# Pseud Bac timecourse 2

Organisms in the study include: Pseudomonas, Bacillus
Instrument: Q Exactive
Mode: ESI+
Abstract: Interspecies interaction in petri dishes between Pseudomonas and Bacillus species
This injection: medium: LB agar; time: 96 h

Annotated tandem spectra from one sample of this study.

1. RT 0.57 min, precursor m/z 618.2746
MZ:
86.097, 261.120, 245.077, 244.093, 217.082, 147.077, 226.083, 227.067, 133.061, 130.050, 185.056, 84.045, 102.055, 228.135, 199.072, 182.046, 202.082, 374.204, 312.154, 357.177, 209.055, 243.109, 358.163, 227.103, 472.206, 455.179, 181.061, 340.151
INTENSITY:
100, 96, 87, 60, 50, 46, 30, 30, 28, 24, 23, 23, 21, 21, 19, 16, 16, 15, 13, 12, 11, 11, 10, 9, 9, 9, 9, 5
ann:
C5H12N+, C9H17N4O5+, C9H13N2O6+, C9H14N3O5+, C8H13N2O5+, C5H11N2O3+, -, C9H11N2O5+, C4H9N2O3+, C5H8NO3+, C7H9N2O4+, C4H6NO+, C4H8NO2+, C10H18N3O3+, -, -, C7H12N3O4+, C15H28N5O6+, -, C15H25N4O6+, C9H9N2O4+, C9H15N4O4+, -, -, -, -, C8H9N2O3+, C15H22N3O6+
-> Ion C24H40N7O12+, likely [M+H]+ of C24H39N7O12; structure open. Class: Polypeptides.

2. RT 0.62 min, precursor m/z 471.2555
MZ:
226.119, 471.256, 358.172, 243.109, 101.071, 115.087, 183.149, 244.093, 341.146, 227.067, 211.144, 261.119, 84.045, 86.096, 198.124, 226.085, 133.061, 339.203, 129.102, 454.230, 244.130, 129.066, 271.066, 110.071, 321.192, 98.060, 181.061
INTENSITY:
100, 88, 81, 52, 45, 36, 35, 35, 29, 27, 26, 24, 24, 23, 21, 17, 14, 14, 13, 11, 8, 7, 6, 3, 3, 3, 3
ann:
C10H16N3O3+, C20H35N6O7+ precursor, C14H24N5O6+ (C6H11NO lost), C9H15N4O4+, C4H9N2O+, C5H11N2O+, C10H19N2O+, C9H14N3O5+, C14H21N4O6+ (C6H14N2O lost), -, C11H19N2O2+, C9H17N4O5+, C4H6NO+, C5H12N+, C9H16N3O2+, -, C4H9N2O3+, C16H27N4O4+ (C4H8N2O3 lost), C6H13N2O+, C20H32N5O7+ (NH3 lost), C10H18N3O4+, C5H9N2O2+, -, -, -, -, -
-> Ion C20H35N6O7+, likely [M+H]+ of C20H34N6O7; structure open. Class: Polypeptides.

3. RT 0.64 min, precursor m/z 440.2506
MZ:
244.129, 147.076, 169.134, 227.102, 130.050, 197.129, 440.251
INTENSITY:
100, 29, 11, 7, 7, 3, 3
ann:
C10H18N3O4+ (C10H16N2O2 lost), C5H11N2O3+, C9H17N2O+, C10H15N2O4+, C5H8NO3+, -, C20H34N5O6+ precursor
-> Ion C20H34N5O6+, likely [M+H]+ of C20H33N5O6; structure open. Class: Polypeptides.
Chance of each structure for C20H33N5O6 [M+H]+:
CC(C)C(NC(=O)C1CCCN1)C(=O)N1CCCC1C(=O)NC(CCC(N)=O)C(=O)O (in silico) (24%)
other (76%)

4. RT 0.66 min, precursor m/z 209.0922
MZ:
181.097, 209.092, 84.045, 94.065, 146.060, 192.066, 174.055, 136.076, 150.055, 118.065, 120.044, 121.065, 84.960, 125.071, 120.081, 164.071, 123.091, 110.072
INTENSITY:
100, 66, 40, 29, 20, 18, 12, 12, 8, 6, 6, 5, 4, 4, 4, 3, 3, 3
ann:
C9H13N2O2+ (CO lost), C10H13N2O3+ precursor, C4H6NO+ (C6H7NO2 lost), C6H8N+ (C4H5NO3 lost), C9H8NO+ (CH5NO2 lost), C10H10NO3+ (NH3 lost), C10H8NO2+ (H2O + NH3 lost), C8H10NO+ (C2H3NO2 lost), C8H8NO2+ (C2H5NO lost), C8H8N+ (C2H5NO3 lost), C7H6NO+ (C3H7NO2 lost), C8H9O+ (C2H4N2O2 lost), -, -, -, -, -, -
-> Ion formula C10H13N2O3+; adduct and structure open.

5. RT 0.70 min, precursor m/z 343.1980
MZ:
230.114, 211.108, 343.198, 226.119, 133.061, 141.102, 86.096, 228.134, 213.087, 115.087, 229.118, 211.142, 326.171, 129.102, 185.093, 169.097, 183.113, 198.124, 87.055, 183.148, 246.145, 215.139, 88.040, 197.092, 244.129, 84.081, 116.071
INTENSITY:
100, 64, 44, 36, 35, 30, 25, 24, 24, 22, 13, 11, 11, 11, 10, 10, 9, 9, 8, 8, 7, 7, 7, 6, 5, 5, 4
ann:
C9H16N3O4+ (C6H11NO lost), C10H15N2O3+ (C5H12N2O2 lost), C15H27N4O5+ precursor, C10H16N3O3+ (C5H11NO2 lost), C4H9N2O3+, C7H13N2O+, C5H12N+, C10H18N3O3+ (C5H9NO2 lost), C9H13N2O4+ (C6H14N2O lost), C5H11N2O+, C10H17N2O4+ (C5H10N2O lost), -, C15H24N3O5+ (NH3 lost), C6H13N2O+, C8H13N2O3+ (C7H14N2O2 lost), C8H13N2O2+ (C7H14N2O3 lost), C9H15N2O2+ (C6H12N2O3 lost), C9H16N3O2+ (C6H11NO3 lost), C3H7N2O+, -, C10H20N3O4+ (C5H7NO lost), C10H19N2O3+ (C5H8N2O2 lost), C3H6NO2+, C9H13N2O3+ (C6H14N2O2 lost), C10H18N3O4+ (C5H9NO lost), C5H10N+, C5H10NO2+
-> Ion C15H27N4O5+, likely [M+H]+ of C15H26N4O5; structure open.

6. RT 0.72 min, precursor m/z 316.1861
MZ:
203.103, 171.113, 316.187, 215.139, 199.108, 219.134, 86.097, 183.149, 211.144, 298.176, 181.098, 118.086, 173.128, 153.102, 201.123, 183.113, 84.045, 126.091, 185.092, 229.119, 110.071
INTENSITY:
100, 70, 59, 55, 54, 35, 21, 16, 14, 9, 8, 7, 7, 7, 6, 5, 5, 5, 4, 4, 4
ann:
C8H15N2O4+ (C6H11NO lost), C8H15N2O2+ (C6H11NO3 lost), C14H26N3O5+ precursor, C10H19N2O3+ (C4H7NO2 lost), C9H15N2O3+ (C5H11NO2 lost), C9H19N2O4+ (C5H7NO lost), C5H12N+, C10H19N2O+ (C4H7NO4 lost), C11H19N2O2+ (C3H7NO3 lost), C14H24N3O4+ (H2O lost), C9H13N2O2+ (C5H13NO3 lost), C5H12NO2+ (C9H14N2O3 lost), C8H17N2O2+ (C6H9NO3 lost), C8H13N2O+ (C6H13NO4 lost), C9H17N2O3+ (C5H9NO2 lost), C9H15N2O2+ (C5H11NO3 lost), C4H6NO+, C7H12NO+ (C7H14N2O4 lost), C8H13N2O3+ (C6H13NO2 lost), C10H17N2O4+ (C4H9NO lost), C5H8N3+
-> Ion C14H26N3O5+, likely [M+H]+ of C14H25N3O5; structure open. Class: Carboxylic acids and derivatives.
Chance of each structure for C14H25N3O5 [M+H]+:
Pro-Thr-Val, CC(C)C(NC(=O)C(NC(=O)C1CCCN1)C(C)O)C(=O)O (45%)
other (55%)

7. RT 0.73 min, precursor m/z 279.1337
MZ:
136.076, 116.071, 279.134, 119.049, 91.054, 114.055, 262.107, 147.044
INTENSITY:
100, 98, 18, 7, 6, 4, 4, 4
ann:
C8H10NO+ tyrosine immonium, C5H10NO2+ (*N1CCCC1C(=O)O), C14H19N2O4+ precursor, C8H7O+ (C6H12N2O3 lost), C7H7+ benzyl/tropylium, C5H8NO2+ (*N1CCCC1C(=O)O), C14H16NO4+ (NH3 lost), C9H7O2+ (C5H12N2O2 lost)
-> [M+H]+ of tyrosyl-proline (C14H18N2O4); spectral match. NC(Cc1ccc(O)cc1)C(=O)N1CCCC1C(=O)O. Compound class: Organic acids and derivatives / Carboxylic acids and derivatives.

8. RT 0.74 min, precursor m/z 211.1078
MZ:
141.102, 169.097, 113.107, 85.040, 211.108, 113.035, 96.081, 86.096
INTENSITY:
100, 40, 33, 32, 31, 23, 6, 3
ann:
C7H13N2O+ (C3H2O2 lost), C8H13N2O2+ (C2H2O lost), C6H13N2+ (C4H2O3 lost), C3H5N2O+ (C7H10O2 lost), C10H15N2O3+ precursor, C4H5N2O2+ (C6H10O lost), C6H10N+ (C4H5NO3 lost), -
-> Ion formula C10H15N2O3+; adduct and structure open. Class: Carboxylic acids and derivatives.
